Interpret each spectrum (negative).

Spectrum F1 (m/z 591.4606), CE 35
peak_list = [(171.1018, 26), (183.1017, 21), (183.1381, 41, "C11H19O2-"), (195.1380, 62, "C12H19O2-"), (277.1829, 290), (277.2160, 158, "C18H29O2-"), (293.2109, 92, "C18H29O3-"), (295.2263, 1000, "C18H31O3-"), (296.2298, 32), (297.1515, 26), (297.2419, 187, "C18H33O3-"), (591.4593, 64, "C36H63O6- (precursor)")]
Call: Composition C36H63O6-; not identified further. It comes off at 109 s.

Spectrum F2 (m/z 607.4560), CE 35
peak_list = [(171.1019, 158, "C9H15O3-"), (185.1174, 78, "C10H17O3-"), (201.1124, 49, "C10H17O4-"), (211.1331, 71, "C12H19O3-"), (277.2163, 78, "C18H29O2-"), (293.2110, 458, "C18H29O3-"), (295.2266, 1000, "C18H31O3-"), (297.2421, 52, "C18H33O3-"), (309.2058, 74, "C18H29O4-"), (311.2215, 843, "C18H31O4-"), (313.2372, 106, "C18H33O4-"), (329.2322, 86, "C18H33O5-"), (589.4463, 43, "C36H61O6-"), (607.4561, 790, "C36H63O7- (precursor)")]
Call: Composition C36H63O7-; not identified further. It comes off at 137 s.

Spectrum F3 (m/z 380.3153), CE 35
peak_list = [(116.0711, 334, "C5H10NO2-"), (130.0868, 77, "C6H12NO2-"), (144.1022, 57, "C7H14NO2-"), (185.1174, 37, "C10H17O3-"), (224.1639, 25), (244.0092, 27), (253.1799, 27), (267.1956, 93, "C16H27O3-"), (281.2107, 33), (293.2108, 26), (295.2265, 836, "C18H31O3-"), (336.3257, 49, "C22H42NO-"), (363.2892, 328, "C23H39O3-"), (380.3156, 1000, "C23H42NO3- (precursor)")]
Call: Composition C23H42NO3-; not identified further. It comes off at 134 s.

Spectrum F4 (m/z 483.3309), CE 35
peak_list = [(125.0967, 90, "C8H13O-"), (127.1124, 61, "C8H15O-"), (139.1122, 36), (143.0820, 35), (171.1020, 1000, "C9H15O3-"), (187.0969, 110, "C9H15O4-"), (197.1176, 43, "C11H17O3-"), (211.1330, 70, "C12H19O3-"), (293.2111, 148, "C18H29O3-"), (295.2267, 87, "C18H31O3-"), (311.2215, 972, "C18H31O4-"), (329.2319, 104, "C18H33O5-"), (465.3190, 49, "C27H45O6-"), (483.3307, 519, "C27H47O7- (precursor)")]
Call: Composition C27H47O7-; not identified further. It comes off at 105 s.

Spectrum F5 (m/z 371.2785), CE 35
peak_list = [(99.0807, 23, "C6H11O-"), (139.1120, 77, "C9H15O-"), (171.1017, 166, "C9H15O3-"), (193.1222, 33, "C12H17O2-"), (201.1123, 32, "C10H17O4-"), (211.1329, 90, "C12H19O3-"), (241.1798, 16, "C14H25O3-"), (253.1797, 64, "C15H25O3-"), (271.1902, 32, "C15H27O4-"), (293.2110, 41, "C18H29O3-"), (311.2213, 65, "C18H31O4-"), (325.1848, 27), (325.2206, 19), (371.2786, 1000, "C21H39O5- (precursor)")]
Call: Likely formula C21H40O5 ([M-H]-, ion C21H39O5-). Likely class: Fatty Acyls. It comes off at 111 s.

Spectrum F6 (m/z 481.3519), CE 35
peak_list = [(123.0809, 118, "C8H11O-"), (125.0965, 94, "C8H13O-"), (136.0522, 161), (151.0756, 1000, "C9H11O2-"), (158.9746, 117), (185.1176, 112, "C10H17O3-"), (281.2474, 101, "C18H33O2-"), (295.2253, 59, "C18H31O3-"), (311.2209, 117, "C18H31O4-"), (367.2311, 85), (419.3513, 521, "C27H47O3-"), (435.3457, 114, "C27H47O4-"), (437.3619, 342, "C27H49O4-"), (481.3544, 157, "C28H49O6- (precursor)")]
Call: Composition C28H49O6-; not identified further. It comes off at 131 s.

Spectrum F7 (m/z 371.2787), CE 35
peak_list = [(99.0811, 29), (121.1017, 14), (139.1123, 81, "C9H15O-"), (157.0863, 25), (171.1020, 217, "C9H15O3-"), (193.1224, 36, "C12H17O2-"), (211.1331, 119, "C12H19O3-"), (253.1798, 95, "C15H25O3-"), (271.1904, 39, "C15H27O4-"), (293.2108, 46, "C18H29O3-"), (311.2213, 29, "C18H31O4-"), (325.1856, 21), (325.2227, 18), (371.2787, 1000, "C21H39O5- (precursor)")]
Call: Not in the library, but it fragments like FA 18:1;O3 offset by +42.0470 = +C3H6. 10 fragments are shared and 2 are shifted. Likely C21H40O5, observed as [M-H]-. The link is tentative. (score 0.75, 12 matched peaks). It comes off at 107 s.

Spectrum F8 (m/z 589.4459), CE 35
peak_list = [(79.9568, 27), (171.1017, 33), (183.1017, 22), (185.1172, 29), (195.1379, 25), (277.2159, 98, "C18H29O2-"), (291.1985, 643), (293.2108, 1000, "C18H29O3-"), (295.2262, 918, "C18H31O3-"), (589.4453, 121, "C36H61O6- (precursor)")]
Call: Composition C36H61O6-; not identified further. Another ion of the same compound would help confirm this. It comes off at 118 s.

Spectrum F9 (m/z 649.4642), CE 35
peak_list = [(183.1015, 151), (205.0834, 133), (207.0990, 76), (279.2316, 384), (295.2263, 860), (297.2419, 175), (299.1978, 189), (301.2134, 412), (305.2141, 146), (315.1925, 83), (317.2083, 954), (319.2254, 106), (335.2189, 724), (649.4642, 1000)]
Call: No confident match or formula. It comes off at 121 s.

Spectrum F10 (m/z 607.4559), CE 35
peak_list = [(113.0966, 35), (171.1019, 25), (185.1174, 21), (195.1381, 47, "C12H19O2-"), (249.2212, 24), (277.2162, 85, "C18H29O2-"), (291.1984, 57), (293.2111, 834, "C18H29O3-"), (294.2141, 24), (295.2265, 1000, "C18H31O3-"), (311.1676, 62), (311.2215, 182, "C18H31O4-"), (313.2371, 84, "C18H33O4-"), (607.4557, 162, "C36H63O7- (precursor)")]
Call: Likely formula C36H64O7 ([M-H]-, ion C36H63O7-). It comes off at 112 s.

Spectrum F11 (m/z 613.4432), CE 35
peak_list = [(171.1019, 37, "C9H15O3-"), (183.1382, 45, "C11H19O2-"), (195.1381, 63, "C12H19O2-"), (277.1829, 120), (277.2161, 174), (293.2109, 117), (295.2265, 771), (296.2299, 70), (297.2419, 115), (315.1928, 83), (315.2527, 187, "C18H35O4-"), (317.2086, 343), (319.2265, 106), (613.4429, 1000, "C36H62NaO6- (precursor)")]
Call: Composition C36H62NaO6-; not identified further. Another ion of the same compound would help confirm this. It comes off at 113 s.

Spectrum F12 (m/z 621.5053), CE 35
peak_list = [(171.1020, 25), (187.0967, 46, "C9H15O4-"), (209.1180, 31), (253.2157, 27), (279.2320, 126), (293.2108, 22), (295.2269, 62), (297.2420, 52), (299.2579, 1000, "C18H35O3-"), (319.2248, 72), (321.2404, 77), (323.2576, 24), (341.1954, 37), (621.5062, 670, "C36H70NaO6- (precursor)")]
Call: Composition C36H70NaO6-; not identified further. Another ion of the same compound would help confirm this. It comes off at 134 s.

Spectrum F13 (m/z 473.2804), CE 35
peak_list = [(205.1585, 24, "C14H21O-"), (267.1138, 7, "C14H20O3P-"), (457.2493, 21, "C27H38O4P-"), (458.2572, 7), (473.2806, 1000, "C28H42O4P- (precursor)")]
Call: Composition C28H42O4P-; not identified further. It comes off at 127 s.

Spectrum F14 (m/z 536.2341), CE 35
peak_list = [(171.1017, 146, "C9H15O3-"), (201.0657, 120, "C11H9N2O2-"), (222.1238, 168, "C11H16N3O2-"), (240.1342, 586, "C11H18N3O3-"), (254.0401, 112, "C9H8N3O6-"), (284.8790, 117), (293.2118, 160, "C18H29O3-"), (295.2259, 110, "C18H31O3-"), (299.9264, 126), (358.0942, 205), (460.2184, 1000, "C22H30N5O6-"), (490.2290, 890, "C23H32N5O7-")]
Call: Composition C24H34N5O9-; not identified further. Likely class: Polypeptides. It comes off at 104 s.

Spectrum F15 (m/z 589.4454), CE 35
peak_list = [(171.1018, 29), (183.1382, 37), (195.1381, 50, "C12H19O2-"), (271.2267, 28), (277.1831, 326), (277.2162, 130, "C18H29O2-"), (291.1986, 77), (293.2111, 611, "C18H29O3-"), (295.2266, 1000, "C18H31O3-"), (297.2423, 21), (589.4441, 119, "C36H61O6- (precursor)")]
Call: Composition C36H61O6-; not identified further. Another ion of the same compound would help confirm this. It comes off at 112 s.

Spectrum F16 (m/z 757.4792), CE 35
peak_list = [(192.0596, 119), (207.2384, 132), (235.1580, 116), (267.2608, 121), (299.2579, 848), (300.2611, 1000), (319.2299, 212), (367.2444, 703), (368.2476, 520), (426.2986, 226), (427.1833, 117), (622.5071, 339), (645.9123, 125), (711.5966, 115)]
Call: No confident match or formula. It comes off at 130 s.

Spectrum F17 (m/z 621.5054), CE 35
peak_list = [(299.2578, 1000, "C18H35O3-"), (319.2245, 71), (321.2402, 87), (621.5054, 740, "C36H70NaO6- (precursor)")]
Call: Composition C36H70NaO6-; not identified further. Another ion of the same compound would help confirm this. It comes off at 131 s.

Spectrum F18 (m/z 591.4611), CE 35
peak_list = [(171.1018, 23), (183.1381, 33), (195.1381, 46, "C12H19O2-"), (277.1830, 133), (277.2161, 123, "C18H29O2-"), (293.2110, 197, "C18H29O3-"), (295.2264, 1000, "C18H31O3-"), (297.2420, 285, "C18H33O3-"), (591.4598, 37, "C36H63O6- (precursor)")]
Call: Composition C36H63O6-; not identified further. It comes off at 113 s.

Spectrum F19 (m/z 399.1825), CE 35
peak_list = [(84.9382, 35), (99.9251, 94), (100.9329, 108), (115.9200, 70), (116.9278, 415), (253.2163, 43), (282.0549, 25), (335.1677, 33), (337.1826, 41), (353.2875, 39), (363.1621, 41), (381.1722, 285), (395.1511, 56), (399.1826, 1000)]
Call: No confident match or formula. It comes off at 123 s.

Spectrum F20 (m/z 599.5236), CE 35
peak_list = [(299.2577, 1000, "C18H35O3-")]
Call: Composition C36H71O6-; not identified further. Likely class: Fatty Acyls. It comes off at 123 s.

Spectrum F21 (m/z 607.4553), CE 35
peak_list = [(171.1018, 54, "C9H15O3-"), (195.1380, 20, "C12H19O2-"), (211.1337, 21, "C12H19O3-"), (277.1831, 37), (277.2162, 31, "C18H29O2-"), (293.2111, 202, "C18H29O3-"), (295.2265, 232, "C18H31O3-"), (297.1522, 25), (311.2214, 224, "C18H31O4-"), (313.2370, 261, "C18H33O4-"), (435.3460, 41, "C27H47O4-"), (571.4335, 28, "C36H59O5-"), (589.4450, 93, "C36H61O6-"), (607.4557, 1000, "C36H63O7- (precursor)")]
Call: Composition C36H63O7-; not identified further. It comes off at 105 s.

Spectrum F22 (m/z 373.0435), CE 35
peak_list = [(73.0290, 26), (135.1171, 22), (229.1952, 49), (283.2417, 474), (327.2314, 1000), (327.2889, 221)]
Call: Unknown. It comes off at 139 s.

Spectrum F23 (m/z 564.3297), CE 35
peak_list = [(164.0707, 192, "C9H10NO2-"), (267.1953, 255, "C16H27O3-"), (268.1984, 152), (269.2107, 252, "C16H29O3-"), (270.2146, 390), (279.2317, 385, "C18H31O2-"), (280.2635, 160, "C18H34NO-"), (293.2109, 314, "C18H29O3-"), (294.2141, 211), (295.2273, 199, "C18H31O3-"), (296.2303, 145), (428.3155, 1000, "C20H47NO6P-"), (496.3032, 516, "C23H47NO8P-"), (546.4551, 147)]
Call: Lipid: LPC 18:2 (C26H50NO7P, [M+HCOO]-). The chain is known only by its carbons and double bonds. It comes off at 138 s.

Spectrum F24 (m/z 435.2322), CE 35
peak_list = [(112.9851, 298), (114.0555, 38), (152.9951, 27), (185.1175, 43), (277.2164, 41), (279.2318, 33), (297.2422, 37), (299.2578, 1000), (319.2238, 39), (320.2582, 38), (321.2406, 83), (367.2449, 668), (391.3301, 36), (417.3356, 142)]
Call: No annotation. It comes off at 133 s.

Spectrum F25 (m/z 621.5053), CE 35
peak_list = [(299.2579, 1000, "C18H35O3-"), (319.2254, 66), (320.2330, 33), (321.2404, 102), (621.5056, 630, "C36H70NaO6- (precursor)")]
Call: Composition C36H70NaO6-; not identified further. Another ion of the same compound would help confirm this. It comes off at 124 s.

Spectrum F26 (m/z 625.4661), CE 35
peak_list = [(171.1018, 39), (277.2161, 50, "C18H29O2-"), (291.1986, 85), (293.2109, 168, "C18H29O3-"), (294.2143, 54), (295.2264, 1000, "C18H31O3-"), (296.2300, 47), (299.1982, 30), (311.1675, 50, "C13H27O8-"), (311.2214, 28), (313.2369, 380, "C18H33O4-"), (314.2404, 28), (315.1926, 77, "C20H27O3-"), (315.2525, 300, "C18H35O4-")]
Call: Composition C36H65O8-; not identified further. Another ion of the same compound would help confirm this. It comes off at 112 s.

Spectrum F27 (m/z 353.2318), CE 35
peak_list = [(111.0807, 71, "C7H11O-"), (113.0963, 70, "C7H13O-"), (137.0963, 99, "C9H13O-"), (151.1117, 98, "C10H15O-"), (167.1066, 95, "C10H15O2-"), (185.1171, 72, "C10H17O3-"), (209.1169, 185, "C12H17O3-"), (223.1325, 113, "C13H19O3-"), (265.1787, 76, "C16H25O3-"), (289.1786, 95, "C18H25O3-"), (307.1895, 607, "C18H27O4-"), (317.2102, 82, "C20H29O3-"), (335.2209, 100, "C20H31O4-"), (353.2314, 1000, "C20H33O5- (precursor)")]
Call: Composition C20H33O5-; not identified further. It comes off at 103 s.

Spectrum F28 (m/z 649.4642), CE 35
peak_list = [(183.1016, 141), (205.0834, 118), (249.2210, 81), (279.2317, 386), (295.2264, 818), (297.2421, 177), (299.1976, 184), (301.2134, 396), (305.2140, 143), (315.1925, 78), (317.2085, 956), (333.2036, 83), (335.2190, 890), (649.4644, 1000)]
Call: No annotation. It comes off at 118 s.

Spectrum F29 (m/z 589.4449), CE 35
peak_list = [(79.9568, 21), (112.9850, 39), (171.1018, 25), (183.1381, 43, "C11H19O2-"), (195.1380, 74, "C12H19O2-"), (248.9592, 26), (271.2267, 29), (277.1830, 529), (277.2161, 162, "C18H29O2-"), (291.1979, 35), (293.2110, 568, "C18H29O3-"), (295.2265, 1000, "C18H31O3-"), (316.9468, 20), (589.4445, 161, "C36H61O6- (precursor)")]
Call: Composition C36H61O6-; not identified further. Another ion of the same compound would help confirm this. It comes off at 108 s.

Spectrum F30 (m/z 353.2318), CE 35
peak_list = [(125.0964, 63, "C8H13O-"), (137.0965, 73, "C9H13O-"), (149.0963, 49, "C10H13O-"), (167.1068, 115, "C10H15O2-"), (185.1173, 106, "C10H17O3-"), (209.1171, 119, "C12H17O3-"), (223.1330, 107, "C13H19O3-"), (235.1329, 88, "C14H19O3-"), (289.1791, 73, "C18H25O3-"), (307.1899, 496, "C18H27O4-"), (309.2426, 45, "C19H33O3-"), (317.2104, 102, "C20H29O3-"), (335.2219, 77, "C20H31O4-"), (353.2319, 1000, "C20H33O5- (precursor)")]
Call: Composition C20H33O5-; not identified further. It comes off at 100 s.

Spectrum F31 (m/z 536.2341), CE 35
peak_list = [(85.0581, 48), (89.0239, 62, "C3H5O3-"), (96.0776, 48), (112.9849, 88), (127.0506, 65, "C5H7N2O2-"), (138.1640, 53), (167.1275, 50), (201.0649, 59), (222.1237, 179, "C11H16N3O2-"), (240.1342, 268, "C11H18N3O3-"), (297.1556, 77), (322.9384, 58), (460.2187, 853, "C22H30N5O6-"), (490.2293, 1000, "C23H32N5O7-")]
Call: Composition C24H34N5O9-; not identified further. Likely class: Polypeptides. It comes off at 97 s.

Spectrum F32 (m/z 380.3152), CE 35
peak_list = [(116.0709, 627, "C5H10NO2-"), (130.0865, 14), (280.2350, 16), (295.2262, 70, "C18H31O3-"), (336.3257, 53, "C22H42NO-"), (363.2888, 33, "C23H39O3-"), (380.3153, 1000, "C23H42NO3- (precursor)")]
Call: Composition C23H42NO3-; not identified further. Likely class: Carboxylic acids and derivatives. It comes off at 136 s.

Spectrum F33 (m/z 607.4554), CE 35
peak_list = [(113.0966, 39), (171.1018, 43, "C9H15O3-"), (185.1174, 34), (195.1382, 60, "C12H19O2-"), (249.2213, 28), (277.1829, 38), (277.2161, 115, "C18H29O2-"), (291.1982, 59, "C18H27O3-"), (293.2110, 979, "C18H29O3-"), (295.2264, 1000, "C18H31O3-"), (311.1673, 84), (311.2214, 286, "C18H31O4-"), (313.2370, 185, "C18H33O4-"), (607.4556, 275, "C36H63O7- (precursor)")]
Call: Composition C36H63O7-; not identified further. It comes off at 109 s.

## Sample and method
Organism or sample type: Homo sapiens
MS platform: Obitrap ID-X Tribrid
Sample metadata: method: HILIC, negative ESI, metabolomics; clinical group: deceased body donor; decomposition stage: Skeletonised; time: 872 days post-mortem; material: tibial bone
Dataset: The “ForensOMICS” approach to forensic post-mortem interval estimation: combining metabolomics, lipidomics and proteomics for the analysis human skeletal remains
